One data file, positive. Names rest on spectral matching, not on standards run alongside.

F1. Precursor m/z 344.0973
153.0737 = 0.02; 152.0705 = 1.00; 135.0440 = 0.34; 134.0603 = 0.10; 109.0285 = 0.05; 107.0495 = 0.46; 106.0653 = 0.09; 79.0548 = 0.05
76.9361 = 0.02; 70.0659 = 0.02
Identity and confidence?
Ion formula C14H18NO9+; adduct and structure open. Confidence 0.98. Energy setting: 27.5.
Fragment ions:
79.0548 C6H7+
106.0653 C7H8N+
107.0495 C7H7O+
109.0285 C6H5O2+
134.0603 C8H8NO+
135.0440 C8H7O2+
152.0705 C8H10NO2+

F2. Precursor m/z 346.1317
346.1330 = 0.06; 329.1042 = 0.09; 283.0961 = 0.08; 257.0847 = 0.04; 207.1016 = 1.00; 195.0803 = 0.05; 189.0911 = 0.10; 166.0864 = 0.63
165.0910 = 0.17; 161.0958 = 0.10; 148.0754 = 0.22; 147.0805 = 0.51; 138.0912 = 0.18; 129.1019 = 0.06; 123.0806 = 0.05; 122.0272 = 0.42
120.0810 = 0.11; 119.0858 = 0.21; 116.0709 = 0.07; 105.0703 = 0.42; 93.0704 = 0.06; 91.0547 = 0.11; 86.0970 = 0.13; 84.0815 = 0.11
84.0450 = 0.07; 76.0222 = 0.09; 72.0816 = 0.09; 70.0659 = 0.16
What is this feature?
C15H24NO6S+; most likely C15H23NO6S as [M+H]+. No structure assigned. Confidence 0.72. Energy setting: 27.5.
Fragment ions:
70.0659 C4H8N+
72.0816 C4H10N+
76.0222 C2H6NS+
84.0450 C4H6NO+
84.0815 C5H10N+
86.0970 C5H12N+
91.0547 C7H7+
93.0704 C7H9+
105.0703 C8H9+
116.0709 C5H10NO2+
119.0858 C9H11+
120.0810 C8H10N+
122.0272 C3H8NO2S+
123.0806 C8H11O+
138.0912 C8H12NO+
147.0805 C10H11O+
148.0754 C9H10NO+
161.0958 C11H13O+
165.0910 C10H13O2+
166.0864 C9H12NO2+
189.0911 C12H13O2+
195.0803 C14H11O+
207.1016 C12H15O3+
257.0847 C12H17O4S+ (loss of C3H7NO2)
346.1330 precursor

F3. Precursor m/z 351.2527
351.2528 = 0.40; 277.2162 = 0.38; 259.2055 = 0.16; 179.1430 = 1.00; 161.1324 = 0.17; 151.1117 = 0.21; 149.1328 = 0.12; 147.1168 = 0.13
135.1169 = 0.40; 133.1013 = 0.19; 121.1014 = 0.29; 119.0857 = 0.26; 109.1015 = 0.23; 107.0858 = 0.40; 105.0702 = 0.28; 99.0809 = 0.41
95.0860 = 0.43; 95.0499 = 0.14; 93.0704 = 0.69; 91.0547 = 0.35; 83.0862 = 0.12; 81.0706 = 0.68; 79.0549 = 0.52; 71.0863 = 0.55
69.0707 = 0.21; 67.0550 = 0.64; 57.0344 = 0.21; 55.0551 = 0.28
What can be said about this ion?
Ion formula C21H35O4+; adduct and structure open. Confidence 1.00. Energy setting: 27.5.
Fragment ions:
55.0551 C4H7+
57.0344 C3H5O+
67.0550 C5H7+
69.0707 C5H9+
71.0863 C5H11+
79.0549 C6H7+
81.0706 C6H9+
83.0862 C6H11+
91.0547 C7H7+
93.0704 C7H9+
95.0499 C6H7O+
95.0860 C7H11+
99.0809 C6H11O+
105.0702 C8H9+
107.0858 C8H11+
109.1015 C8H13+
119.0857 C9H11+
121.1014 C9H13+
133.1013 C10H13+
135.1169 C10H15+
147.1168 C11H15+
149.1328 C11H17+
151.1117 C10H15O+
161.1324 C12H17+
179.1430 C12H19O+
259.2055 C18H27O+ (loss of C3H8O3)
277.2162 C18H29O2+ (loss of C3H6O2)
351.2528 precursor

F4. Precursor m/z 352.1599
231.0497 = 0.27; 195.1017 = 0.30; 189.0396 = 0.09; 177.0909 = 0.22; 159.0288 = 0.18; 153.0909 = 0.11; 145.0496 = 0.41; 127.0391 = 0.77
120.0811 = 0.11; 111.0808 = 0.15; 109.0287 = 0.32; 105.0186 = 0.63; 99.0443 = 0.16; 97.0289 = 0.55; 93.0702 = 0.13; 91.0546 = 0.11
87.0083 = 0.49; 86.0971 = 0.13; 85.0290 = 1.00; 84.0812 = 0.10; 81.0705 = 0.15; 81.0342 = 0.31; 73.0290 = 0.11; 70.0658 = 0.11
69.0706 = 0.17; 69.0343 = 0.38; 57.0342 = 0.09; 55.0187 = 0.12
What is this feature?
C14H26NO9+; most likely C14H22O9 as [M+NH4]+. No structure assigned. Confidence 0.95. Energy setting: 27.5.
Candidates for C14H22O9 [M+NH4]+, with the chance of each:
CC(C)=CCOC1OC(COC(=O)CC(=O)O)C(O)C(O)C1O (in silico): 10%
C=CC(C)(C)OC1OC(COC(=O)CC(=O)O)C(O)C(O)C1O (in silico): 4%
none of these: 86%
Fragment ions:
55.0187 C3H3O+
57.0342 C3H5O+
69.0343 C4H5O+
69.0706 C5H9+
73.0290 C3H5O2+
81.0342 C5H5O+
81.0705 C6H9+
85.0290 C4H5O2+
87.0083 C3H3O3+
91.0546 C7H7+
93.0702 C7H9+
97.0289 C5H5O2+
99.0443 C5H7O2+
105.0186 C3H5O4+
109.0287 C6H5O2+
111.0808 C7H11O+
127.0391 C6H7O3+
145.0496 C6H9O4+
153.0909 C9H13O2+
159.0288 C6H7O5+
177.0909 C11H13O2+
189.0396 C7H9O6+
195.1017 C11H15O3+

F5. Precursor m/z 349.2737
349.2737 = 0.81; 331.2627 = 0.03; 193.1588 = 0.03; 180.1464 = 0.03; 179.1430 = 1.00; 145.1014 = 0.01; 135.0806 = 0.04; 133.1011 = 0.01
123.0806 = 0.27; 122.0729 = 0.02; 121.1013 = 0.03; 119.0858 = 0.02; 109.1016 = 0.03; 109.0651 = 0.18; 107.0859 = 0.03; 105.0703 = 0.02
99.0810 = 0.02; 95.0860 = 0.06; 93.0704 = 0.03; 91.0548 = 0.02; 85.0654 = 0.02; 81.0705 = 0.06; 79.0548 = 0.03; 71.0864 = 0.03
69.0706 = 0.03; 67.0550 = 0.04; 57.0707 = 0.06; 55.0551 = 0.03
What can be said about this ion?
Ion formula C22H37O3+; adduct and structure open. Confidence 1.00. Energy setting: 27.5.
Fragment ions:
57.0707 C4H9+
67.0550 C5H7+
81.0705 C6H9+
95.0860 C7H11+
109.0651 C7H9O+
123.0806 C8H11O+
179.1430 C12H19O+
349.2737 precursor

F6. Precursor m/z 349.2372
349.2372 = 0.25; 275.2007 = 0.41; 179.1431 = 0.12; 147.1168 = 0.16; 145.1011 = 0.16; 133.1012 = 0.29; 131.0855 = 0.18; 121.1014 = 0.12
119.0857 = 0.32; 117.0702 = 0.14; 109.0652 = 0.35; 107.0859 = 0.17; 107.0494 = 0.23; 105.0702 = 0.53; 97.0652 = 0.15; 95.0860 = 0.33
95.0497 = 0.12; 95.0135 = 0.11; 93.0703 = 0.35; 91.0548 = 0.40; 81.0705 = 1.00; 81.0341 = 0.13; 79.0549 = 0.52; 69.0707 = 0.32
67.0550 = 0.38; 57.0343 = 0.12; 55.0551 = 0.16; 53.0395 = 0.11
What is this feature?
Ion formula C21H33O4+; adduct and structure open. Confidence 1.00. Energy setting: 27.5.
Candidates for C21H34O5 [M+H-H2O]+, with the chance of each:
CCC=CCC1C(=O)C=CC1CCCCCCCC(=O)OCC(O)CO: 38%
none of these: 62%
Fragment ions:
53.0395 C4H5+
55.0551 C4H7+
57.0343 C3H5O+
67.0550 C5H7+
69.0707 C5H9+
79.0549 C6H7+
81.0341 C5H5O+
81.0705 C6H9+
91.0548 C7H7+
93.0703 C7H9+
95.0135 C5H3O2+
95.0497 C6H7O+
95.0860 C7H11+
97.0652 C6H9O+
105.0702 C8H9+
107.0494 C7H7O+
107.0859 C8H11+
109.0652 C7H9O+
117.0702 C9H9+
119.0857 C9H11+
121.1014 C9H13+
131.0855 C10H11+
133.1012 C10H13+
145.1011 C11H13+
147.1168 C11H15+
179.1431 C12H19O+
275.2007 C18H27O2+ (loss of C3H6O2)
349.2372 precursor

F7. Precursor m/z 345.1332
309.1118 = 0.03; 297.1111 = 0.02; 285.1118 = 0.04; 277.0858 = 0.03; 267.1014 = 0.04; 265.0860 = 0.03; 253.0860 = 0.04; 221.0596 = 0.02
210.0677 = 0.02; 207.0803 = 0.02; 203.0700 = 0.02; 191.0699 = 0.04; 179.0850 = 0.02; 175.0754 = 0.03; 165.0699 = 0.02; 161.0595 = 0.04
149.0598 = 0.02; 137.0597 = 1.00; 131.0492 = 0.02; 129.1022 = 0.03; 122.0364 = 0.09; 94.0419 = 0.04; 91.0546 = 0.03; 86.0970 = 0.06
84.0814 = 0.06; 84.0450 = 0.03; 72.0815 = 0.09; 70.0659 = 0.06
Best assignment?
C19H21O6+; most likely C19H20O6 as [M+H]+. No structure assigned. Confidence 0.70. Energy setting: 27.5.
Fragment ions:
137.0597 C8H9O2+
161.0595 C10H9O2+

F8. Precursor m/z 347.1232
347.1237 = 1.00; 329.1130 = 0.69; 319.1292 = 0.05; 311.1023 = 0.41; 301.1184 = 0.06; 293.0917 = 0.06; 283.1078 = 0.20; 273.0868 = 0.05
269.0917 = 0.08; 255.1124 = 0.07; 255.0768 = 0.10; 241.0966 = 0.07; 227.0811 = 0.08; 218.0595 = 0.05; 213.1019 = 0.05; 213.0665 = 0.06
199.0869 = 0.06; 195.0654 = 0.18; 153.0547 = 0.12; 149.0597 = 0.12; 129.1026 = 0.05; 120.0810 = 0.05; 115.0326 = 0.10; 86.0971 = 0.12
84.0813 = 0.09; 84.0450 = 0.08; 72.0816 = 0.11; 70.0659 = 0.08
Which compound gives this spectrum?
C17H19N2O6+; most likely C17H18N2O6 as [M+H]+. No structure assigned. Confidence 0.89. Energy setting: 27.5.
Fragment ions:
70.0659 C4H8N+
72.0816 C4H10N+
84.0450 C4H6NO+
84.0813 C5H10N+
86.0971 C5H12N+
120.0810 C8H10N+
129.1026 C6H13N2O+
149.0597 C9H9O2+
153.0547 C8H9O3+
195.0654 C10H11O4+
199.0869 C12H11N2O+
213.0665 C12H9N2O2+
213.1019 C13H13N2O+
218.0595 C15H8NO+
227.0811 C13H11N2O2+
241.0966 C14H13N2O2+
255.0768 C14H11N2O3+ (loss of C3H8O3)
255.1124 C15H15N2O2+ (loss of C2H4O4)
269.0917 C15H13N2O3+ (loss of C2H6O3)
273.0868 C14H13N2O4+ (loss of C3H6O2)
283.1078 C16H15N2O3+ (loss of CH2O2 + H2O)
293.0917 C17H13N2O3+ (loss of 3 H2O)
301.1184 C16H17N2O4+ (loss of CH2O2)
311.1023 C17H15N2O4+ (loss of 2 H2O)
319.1292 C16H19N2O5+ (loss of CO)
329.1130 C17H17N2O5+ (loss of H2O)
347.1237 precursor

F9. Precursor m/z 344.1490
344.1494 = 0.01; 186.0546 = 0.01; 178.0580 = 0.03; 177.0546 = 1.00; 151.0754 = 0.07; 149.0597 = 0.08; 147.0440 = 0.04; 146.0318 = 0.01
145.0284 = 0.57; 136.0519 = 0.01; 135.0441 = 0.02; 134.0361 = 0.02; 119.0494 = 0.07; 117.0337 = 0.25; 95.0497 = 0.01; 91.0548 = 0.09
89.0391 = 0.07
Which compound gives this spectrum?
C19H21NO5, seen as [M+H]+. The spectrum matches n-feruloyl-3-methoxytyramine, COc1cc(C=CC(O)=NCCc2ccc(O)c(OC)c2)ccc1O (MSI level 2). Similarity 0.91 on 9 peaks. Energy setting: 27.5.
Fragment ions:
95.0497 C6H7O+
117.0337 C8H5O+
119.0494 C8H7O+
135.0441 C8H7O2+
145.0284 C9H5O2+
149.0597 C9H9O2+
151.0754 C9H11O2+
177.0546 C10H9O3+
344.1494 precursor

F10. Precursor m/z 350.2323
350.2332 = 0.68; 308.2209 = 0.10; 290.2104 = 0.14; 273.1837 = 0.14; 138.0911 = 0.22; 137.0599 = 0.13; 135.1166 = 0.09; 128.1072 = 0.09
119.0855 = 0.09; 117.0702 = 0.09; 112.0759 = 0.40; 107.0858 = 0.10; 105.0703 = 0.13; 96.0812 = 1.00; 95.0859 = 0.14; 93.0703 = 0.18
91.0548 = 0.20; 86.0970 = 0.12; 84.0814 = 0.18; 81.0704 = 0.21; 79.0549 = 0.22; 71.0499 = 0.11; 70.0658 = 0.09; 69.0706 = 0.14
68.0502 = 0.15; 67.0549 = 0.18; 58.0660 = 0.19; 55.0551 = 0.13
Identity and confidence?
Ion formula C20H32NO4+; adduct and structure open. Confidence 1.00. Energy setting: 27.5.
Fragment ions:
55.0551 C4H7+
58.0660 C3H8N+
67.0549 C5H7+
68.0502 C4H6N+
69.0706 C5H9+
70.0658 C4H8N+
71.0499 C4H7O+
79.0549 C6H7+
81.0704 C6H9+
84.0814 C5H10N+
86.0970 C5H12N+
91.0548 C7H7+
93.0703 C7H9+
95.0859 C7H11+
96.0812 C6H10N+
105.0703 C8H9+
107.0858 C8H11+
112.0759 C6H10NO+
117.0702 C9H9+
119.0855 C9H11+
128.1072 C7H14NO+
135.1166 C10H15+
137.0599 C8H9O2+
138.0911 C8H12NO+
350.2332 precursor

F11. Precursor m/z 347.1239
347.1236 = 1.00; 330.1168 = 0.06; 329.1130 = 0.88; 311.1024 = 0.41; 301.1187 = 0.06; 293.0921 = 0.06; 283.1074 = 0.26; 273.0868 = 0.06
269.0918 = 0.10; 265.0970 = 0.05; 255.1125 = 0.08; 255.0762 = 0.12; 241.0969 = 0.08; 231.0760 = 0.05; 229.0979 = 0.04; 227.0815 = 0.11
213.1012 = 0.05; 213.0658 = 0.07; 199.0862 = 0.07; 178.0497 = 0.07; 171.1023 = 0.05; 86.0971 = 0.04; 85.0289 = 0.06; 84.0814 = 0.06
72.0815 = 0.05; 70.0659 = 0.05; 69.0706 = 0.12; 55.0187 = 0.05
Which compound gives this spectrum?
C17H19N2O6+; most likely C17H18N2O6 as [M+H]+. No structure assigned. Confidence 0.86. Energy setting: 27.5.
Candidates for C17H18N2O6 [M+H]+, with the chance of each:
O=Cc1cc(CCC(=O)O)c(Cc2[nH]c(C=O)cc2CCC(=O)O)[nH]1: 20%
none of these: 80%
Fragment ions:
55.0187 C3H3O+
69.0706 C5H9+
70.0659 C4H8N+
72.0815 C4H10N+
84.0814 C5H10N+
85.0289 C4H5O2+
86.0971 C5H12N+
171.1023 C9H15O3+
178.0497 C9H8NO3+
199.0862 C12H11N2O+
213.0658 C12H9N2O2+
227.0815 C13H11N2O2+
229.0979 C13H13N2O2+
231.0760 C12H11N2O3+
241.0969 C14H13N2O2+
255.0762 C14H11N2O3+ (loss of C3H8O3)
255.1125 C15H15N2O2+ (loss of C2H4O4)
265.0970 C16H13N2O2+ (loss of CH6O4)
269.0918 C15H13N2O3+ (loss of C2H6O3)
273.0868 C14H13N2O4+ (loss of C3H6O2)
283.1074 C16H15N2O3+ (loss of CH2O2 + H2O)
293.0921 C17H13N2O3+ (loss of 3 H2O)
301.1187 C16H17N2O4+ (loss of CH2O2)
311.1024 C17H15N2O4+ (loss of 2 H2O)
329.1130 C17H17N2O5+ (loss of H2O)
347.1236 precursor

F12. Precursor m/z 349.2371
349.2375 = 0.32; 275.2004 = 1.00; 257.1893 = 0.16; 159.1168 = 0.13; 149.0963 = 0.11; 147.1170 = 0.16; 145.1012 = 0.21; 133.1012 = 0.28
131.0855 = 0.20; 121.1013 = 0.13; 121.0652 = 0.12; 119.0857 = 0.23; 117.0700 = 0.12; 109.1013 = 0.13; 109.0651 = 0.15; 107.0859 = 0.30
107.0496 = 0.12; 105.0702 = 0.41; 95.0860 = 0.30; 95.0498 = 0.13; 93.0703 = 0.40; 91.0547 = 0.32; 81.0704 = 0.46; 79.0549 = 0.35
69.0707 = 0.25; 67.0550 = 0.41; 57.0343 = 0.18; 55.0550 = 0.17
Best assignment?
Ion formula C21H33O4+; adduct and structure open. Confidence 1.00. Energy setting: 27.5.
Candidates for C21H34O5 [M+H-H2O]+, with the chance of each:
CCC=CCC1C(=O)C=CC1CCCCCCCC(=O)OCC(O)CO: 38%
none of these: 62%
Fragment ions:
55.0550 C4H7+
57.0343 C3H5O+
67.0550 C5H7+
69.0707 C5H9+
79.0549 C6H7+
81.0704 C6H9+
91.0547 C7H7+
93.0703 C7H9+
95.0498 C6H7O+
95.0860 C7H11+
105.0702 C8H9+
107.0496 C7H7O+
107.0859 C8H11+
109.0651 C7H9O+
109.1013 C8H13+
117.0700 C9H9+
119.0857 C9H11+
121.0652 C8H9O+
121.1013 C9H13+
131.0855 C10H11+
133.1012 C10H13+
145.1012 C11H13+
147.1170 C11H15+
149.0963 C10H13O+
159.1168 C12H15+
257.1893 C18H25O+ (loss of C3H8O3)
275.2004 C18H27O2+ (loss of C3H6O2)
349.2375 precursor

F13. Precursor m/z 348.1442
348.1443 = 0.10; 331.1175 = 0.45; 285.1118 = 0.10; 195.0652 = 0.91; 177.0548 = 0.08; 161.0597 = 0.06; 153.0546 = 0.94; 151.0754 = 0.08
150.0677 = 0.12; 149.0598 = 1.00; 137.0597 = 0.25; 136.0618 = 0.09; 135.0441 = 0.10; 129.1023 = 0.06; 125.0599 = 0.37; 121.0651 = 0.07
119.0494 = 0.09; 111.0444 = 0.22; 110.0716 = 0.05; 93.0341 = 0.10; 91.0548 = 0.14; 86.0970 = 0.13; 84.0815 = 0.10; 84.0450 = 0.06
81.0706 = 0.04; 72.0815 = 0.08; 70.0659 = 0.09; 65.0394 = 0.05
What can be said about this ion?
Ion formula C18H22NO6+; adduct and structure open. Confidence 1.00. Energy setting: 27.5.
Fragment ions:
65.0394 C5H5+
70.0659 C4H8N+
72.0815 C4H10N+
84.0450 C4H6NO+
84.0815 C5H10N+
86.0970 C5H12N+
91.0548 C7H7+
93.0341 C6H5O+
111.0444 C6H7O2+
119.0494 C8H7O+
121.0651 C8H9O+
125.0599 C7H9O2+
135.0441 C8H7O2+
137.0597 C8H9O2+
149.0598 C9H9O2+
150.0677 C9H10O2+•
151.0754 C9H11O2+
153.0546 C8H9O3+
161.0597 C10H9O2+
177.0548 C10H9O3+
195.0652 C10H11O4+
285.1118 C17H17O4+ (loss of CH5NO2)
331.1175 C18H19O6+ (loss of NH3)
348.1443 precursor

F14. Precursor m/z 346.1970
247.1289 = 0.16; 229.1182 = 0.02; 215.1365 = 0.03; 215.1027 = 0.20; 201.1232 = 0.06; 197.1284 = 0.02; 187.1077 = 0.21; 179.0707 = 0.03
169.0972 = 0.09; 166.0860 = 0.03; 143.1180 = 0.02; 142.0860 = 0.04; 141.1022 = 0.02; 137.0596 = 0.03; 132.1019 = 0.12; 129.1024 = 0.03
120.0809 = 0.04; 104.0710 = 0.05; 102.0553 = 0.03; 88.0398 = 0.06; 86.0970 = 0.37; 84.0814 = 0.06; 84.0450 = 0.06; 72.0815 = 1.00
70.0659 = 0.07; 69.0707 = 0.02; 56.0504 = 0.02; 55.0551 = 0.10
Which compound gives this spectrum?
C15H28N3O6+; most likely C15H27N3O6 as [M+H]+. No structure assigned. Confidence 0.98. Energy setting: 27.5.
Candidates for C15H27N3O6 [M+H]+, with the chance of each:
Val-Asp-Ile, CCC(C)C(NC(=O)C(CC(=O)O)NC(=O)C(N)C(C)C)C(=O)O: 9%
Val-Asp-Leu, CC(C)CC(NC(=O)C(CC(=O)O)NC(=O)C(N)C(C)C)C(=O)O: 7%
none of these: 84%
Fragment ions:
55.0551 C4H7+
70.0659 C4H8N+
72.0815 C4H10N+
84.0450 C4H6NO+
84.0814 C5H10N+
86.0970 C5H12N+
88.0398 C3H6NO2+
104.0710 C4H10NO2+
132.1019 C6H14NO2+
169.0972 C8H13N2O2+
187.1077 C8H15N2O3+
201.1232 C9H17N2O3+
215.1027 C9H15N2O4+
247.1289 C10H19N2O5+ (loss of C5H9NO)

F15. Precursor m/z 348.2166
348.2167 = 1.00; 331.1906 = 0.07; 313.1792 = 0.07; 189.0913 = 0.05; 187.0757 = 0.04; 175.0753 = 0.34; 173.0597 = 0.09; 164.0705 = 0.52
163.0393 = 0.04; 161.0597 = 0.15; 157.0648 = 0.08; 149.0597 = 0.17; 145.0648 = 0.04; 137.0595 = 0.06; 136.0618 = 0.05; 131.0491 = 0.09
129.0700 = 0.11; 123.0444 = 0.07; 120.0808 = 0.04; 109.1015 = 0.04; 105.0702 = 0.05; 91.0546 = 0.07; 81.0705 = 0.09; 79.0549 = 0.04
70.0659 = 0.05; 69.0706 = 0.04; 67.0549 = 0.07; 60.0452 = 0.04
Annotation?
Ion formula C20H30NO4+; adduct and structure open. Confidence 0.98. Energy setting: 27.5.
Fragment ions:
60.0452 C2H6NO+
67.0549 C5H7+
69.0706 C5H9+
70.0659 C4H8N+
79.0549 C6H7+
81.0705 C6H9+
91.0546 C7H7+
105.0702 C8H9+
109.1015 C8H13+
120.0808 C8H10N+
123.0444 C7H7O2+
129.0700 C10H9+
131.0491 C9H7O+
137.0595 C8H9O2+
145.0648 C10H9O+
149.0597 C9H9O2+
157.0648 C11H9O+
161.0597 C10H9O2+
163.0393 C9H7O3+
164.0705 C9H10NO2+
173.0597 C11H9O2+
175.0753 C11H11O2+
187.0757 C12H11O2+
189.0913 C12H13O2+
313.1792 C20H25O3+ (loss of H2O + NH3)
331.1906 C20H27O4+ (loss of NH3)
348.2167 precursor

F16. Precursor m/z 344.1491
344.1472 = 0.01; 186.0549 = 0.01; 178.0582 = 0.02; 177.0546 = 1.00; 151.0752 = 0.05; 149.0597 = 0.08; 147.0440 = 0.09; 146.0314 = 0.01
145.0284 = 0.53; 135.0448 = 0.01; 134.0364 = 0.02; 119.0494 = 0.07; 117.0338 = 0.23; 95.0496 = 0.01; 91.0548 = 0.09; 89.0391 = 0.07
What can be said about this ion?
[M+H]+ of n-feruloyl-3-methoxytyramine (C19H21NO5); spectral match. COc1cc(C=CC(O)=NCCc2ccc(O)c(OC)c2)ccc1O. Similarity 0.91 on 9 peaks. Energy setting: 27.5.
Fragment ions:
95.0496 C6H7O+
117.0338 C8H5O+
119.0494 C8H7O+
135.0448 C8H7O2+
145.0284 C9H5O2+
149.0597 C9H9O2+
151.0752 C9H11O2+
177.0546 C10H9O3+
344.1472 precursor

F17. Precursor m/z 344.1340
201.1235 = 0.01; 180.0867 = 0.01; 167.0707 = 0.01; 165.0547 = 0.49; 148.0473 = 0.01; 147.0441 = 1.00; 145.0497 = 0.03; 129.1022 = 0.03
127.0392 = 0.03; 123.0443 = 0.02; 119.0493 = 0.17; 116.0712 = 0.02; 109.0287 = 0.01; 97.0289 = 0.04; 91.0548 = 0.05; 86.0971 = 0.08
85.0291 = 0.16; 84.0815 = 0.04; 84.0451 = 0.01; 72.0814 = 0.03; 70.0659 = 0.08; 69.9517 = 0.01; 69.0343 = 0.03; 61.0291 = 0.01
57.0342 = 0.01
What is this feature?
Ion formula C15H22NO8+; adduct and structure open. Confidence 1.00. Energy setting: 27.5.
Fragment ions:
85.0291 C4H5O2+
91.0548 C7H7+
119.0493 C8H7O+
147.0441 C9H7O2+
165.0547 C9H9O3+

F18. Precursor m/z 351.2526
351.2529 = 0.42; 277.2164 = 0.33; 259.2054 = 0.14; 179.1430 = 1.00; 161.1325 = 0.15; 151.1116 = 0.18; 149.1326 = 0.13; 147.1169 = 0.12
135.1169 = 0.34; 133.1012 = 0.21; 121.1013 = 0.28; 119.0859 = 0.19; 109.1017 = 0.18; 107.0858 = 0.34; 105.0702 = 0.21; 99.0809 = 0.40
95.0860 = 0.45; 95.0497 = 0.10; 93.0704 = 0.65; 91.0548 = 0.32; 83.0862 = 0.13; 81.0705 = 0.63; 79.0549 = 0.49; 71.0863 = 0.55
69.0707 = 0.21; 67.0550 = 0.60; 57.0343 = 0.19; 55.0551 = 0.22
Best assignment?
Ion formula C21H35O4+; adduct and structure open. Confidence 1.00. Energy setting: 27.5.
Fragment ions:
55.0551 C4H7+
57.0343 C3H5O+
67.0550 C5H7+
69.0707 C5H9+
71.0863 C5H11+
79.0549 C6H7+
81.0705 C6H9+
83.0862 C6H11+
91.0548 C7H7+
93.0704 C7H9+
95.0497 C6H7O+
95.0860 C7H11+
99.0809 C6H11O+
105.0702 C8H9+
107.0858 C8H11+
109.1017 C8H13+
119.0859 C9H11+
121.1013 C9H13+
133.1012 C10H13+
135.1169 C10H15+
147.1169 C11H15+
149.1326 C11H17+
151.1116 C10H15O+
161.1325 C12H17+
179.1430 C12H19O+
259.2054 C18H27O+ (loss of C3H8O3)
277.2164 C18H29O2+ (loss of C3H6O2)
351.2529 precursor

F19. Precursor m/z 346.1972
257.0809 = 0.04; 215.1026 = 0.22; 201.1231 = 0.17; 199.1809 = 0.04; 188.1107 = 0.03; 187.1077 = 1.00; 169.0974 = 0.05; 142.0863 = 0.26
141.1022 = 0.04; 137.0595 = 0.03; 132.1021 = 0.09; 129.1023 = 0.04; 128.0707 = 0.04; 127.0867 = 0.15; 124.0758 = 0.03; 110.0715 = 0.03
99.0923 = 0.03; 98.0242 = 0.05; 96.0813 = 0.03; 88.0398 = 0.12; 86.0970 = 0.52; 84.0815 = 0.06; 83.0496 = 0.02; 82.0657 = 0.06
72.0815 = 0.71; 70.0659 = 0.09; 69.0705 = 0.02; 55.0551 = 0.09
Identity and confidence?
C15H28N3O6+; most likely C15H27N3O6 as [M+H]+. No structure assigned. Confidence 0.96. Energy setting: 27.5.
Candidates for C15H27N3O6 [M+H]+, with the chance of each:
Val-Asp-Ile, CCC(C)C(NC(=O)C(CC(=O)O)NC(=O)C(N)C(C)C)C(=O)O: 9%
Val-Asp-Leu, CC(C)CC(NC(=O)C(CC(=O)O)NC(=O)C(N)C(C)C)C(=O)O: 7%
none of these: 84%
Fragment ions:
55.0551 C4H7+
70.0659 C4H8N+
72.0815 C4H10N+
82.0657 C5H8N+
84.0815 C5H10N+
86.0970 C5H12N+
88.0398 C3H6NO2+
98.0242 C4H4NO2+
127.0867 C6H11N2O+
132.1021 C6H14NO2+
142.0863 C7H12NO2+
169.0974 C8H13N2O2+
187.1077 C8H15N2O3+
199.1809 C11H23N2O+
201.1231 C9H17N2O3+
215.1026 C9H15N2O4+

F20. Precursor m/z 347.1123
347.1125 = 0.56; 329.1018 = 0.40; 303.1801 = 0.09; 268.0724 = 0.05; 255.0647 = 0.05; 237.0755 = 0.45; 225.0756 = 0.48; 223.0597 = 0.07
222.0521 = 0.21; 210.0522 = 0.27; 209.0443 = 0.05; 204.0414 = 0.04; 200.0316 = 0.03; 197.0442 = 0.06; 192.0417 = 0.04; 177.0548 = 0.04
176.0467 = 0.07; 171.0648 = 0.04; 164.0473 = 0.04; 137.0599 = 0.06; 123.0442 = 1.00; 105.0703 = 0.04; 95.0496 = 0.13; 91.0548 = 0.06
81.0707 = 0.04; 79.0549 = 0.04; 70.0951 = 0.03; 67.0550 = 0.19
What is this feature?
C18H19O7+; most likely C18H18O7 as [M+H]+. No structure assigned. Confidence 1.00. Energy setting: 27.5.
Candidates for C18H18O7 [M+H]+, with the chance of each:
COc1cc2c(c(O)c1OC)C(=O)C(Cc1ccc(O)cc1O)CO2 (in silico): 6%
COc1c(O)c(C)c2c(c1O)C(=O)C(Cc1ccc(O)cc1O)CO2: 4%
COc1cc2c(c(O)c1OC)C(=O)C(Cc1c(O)cccc1O)CO2 (in silico): 3%
none of these: 87%
Fragment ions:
67.0550 C5H7+
81.0707 C6H9+
91.0548 C7H7+
95.0496 C6H7O+
123.0442 C7H7O2+
137.0599 C8H9O2+
171.0648 C8H11O4+
197.0442 C9H9O5+
209.0443 C10H9O5+
210.0522 C10H10O5+•
222.0521 C11H10O5+•
223.0597 C11H11O5+
225.0756 C11H13O5+
237.0755 C12H13O5+
255.0647 C15H11O4+ (loss of C3H8O3)
329.1018 C18H17O6+ (loss of H2O)
347.1125 precursor

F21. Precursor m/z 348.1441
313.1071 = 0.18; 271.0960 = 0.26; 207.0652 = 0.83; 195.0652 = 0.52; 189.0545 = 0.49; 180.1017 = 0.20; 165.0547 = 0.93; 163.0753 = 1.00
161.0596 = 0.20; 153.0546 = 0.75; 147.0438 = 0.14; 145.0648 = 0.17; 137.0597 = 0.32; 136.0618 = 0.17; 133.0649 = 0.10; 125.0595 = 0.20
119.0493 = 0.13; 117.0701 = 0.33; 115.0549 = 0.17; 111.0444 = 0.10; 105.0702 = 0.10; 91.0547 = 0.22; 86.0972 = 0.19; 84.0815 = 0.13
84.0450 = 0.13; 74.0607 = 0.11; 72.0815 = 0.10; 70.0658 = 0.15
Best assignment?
Ion formula probably C18H22NO6+. Confidence 0.82. Energy setting: 27.5.
Fragment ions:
91.0547 C7H7+
105.0702 C8H9+
111.0444 C6H7O2+
115.0549 C9H7+
117.0701 C9H9+
119.0493 C8H7O+
125.0595 C7H9O2+
133.0649 C9H9O+
137.0597 C8H9O2+
145.0648 C10H9O+
147.0438 C9H7O2+
153.0546 C8H9O3+
161.0596 C10H9O2+
163.0753 C10H11O2+
165.0547 C9H9O3+
180.1017 C10H14NO2+
189.0545 C11H9O3+
195.0652 C10H11O4+
207.0652 C11H11O4+
271.0960 C16H15O4+ (loss of C2H7NO2)
313.1071 C18H17O5+ (loss of H2O + NH3)

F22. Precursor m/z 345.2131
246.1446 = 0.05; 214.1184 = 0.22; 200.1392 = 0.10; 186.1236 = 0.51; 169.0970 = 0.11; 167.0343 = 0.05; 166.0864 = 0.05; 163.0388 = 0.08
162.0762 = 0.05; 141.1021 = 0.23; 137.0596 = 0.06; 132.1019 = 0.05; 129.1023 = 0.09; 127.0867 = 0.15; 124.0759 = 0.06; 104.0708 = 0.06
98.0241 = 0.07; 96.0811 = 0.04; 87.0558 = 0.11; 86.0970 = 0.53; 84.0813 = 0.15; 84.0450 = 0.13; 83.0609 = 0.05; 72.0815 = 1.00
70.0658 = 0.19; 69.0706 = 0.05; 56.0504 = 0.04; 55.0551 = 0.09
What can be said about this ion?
C15H29N4O5+; most likely C15H28N4O5 as [M+H]+. No structure assigned. Confidence 0.97. Energy setting: 27.5.
Candidates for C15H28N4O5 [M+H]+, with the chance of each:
Asn-Val-Ile, CCC(C)C(NC(=O)C(NC(=O)C(N)CC(N)=O)C(C)C)C(=O)O: 11%
Asn-Val-Leu, CC(C)CC(NC(=O)C(NC(=O)C(N)CC(N)=O)C(C)C)C(=O)O: 5%
none of these: 84%
Fragment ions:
55.0551 C4H7+
56.0504 C3H6N+
69.0706 C5H9+
70.0658 C4H8N+
72.0815 C4H10N+
83.0609 C4H7N2+
84.0450 C4H6NO+
84.0813 C5H10N+
86.0970 C5H12N+
87.0558 C3H7N2O+
96.0811 C6H10N+
98.0241 C4H4NO2+
104.0708 C4H10NO2+
124.0759 C7H10NO+
127.0867 C6H11N2O+
129.1023 C6H13N2O+
132.1019 C6H14NO2+
137.0596 C8H9O2+
141.1021 C7H13N2O+
162.0762 C6H12NO4+
163.0388 C9H7O3+
166.0864 C9H12NO2+
167.0343 C8H7O4+
169.0970 C8H13N2O2+
186.1236 C8H16N3O2+
200.1392 C9H18N3O2+
214.1184 C9H16N3O3+
246.1446 C10H20N3O4+ (loss of C5H9NO)

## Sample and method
Species named by the depositors: Portulaca oleracea
Acquired on: Q Exactive
Project: Reference metabolome of Portulaca oleracea, several tissues, redundant spectra removed
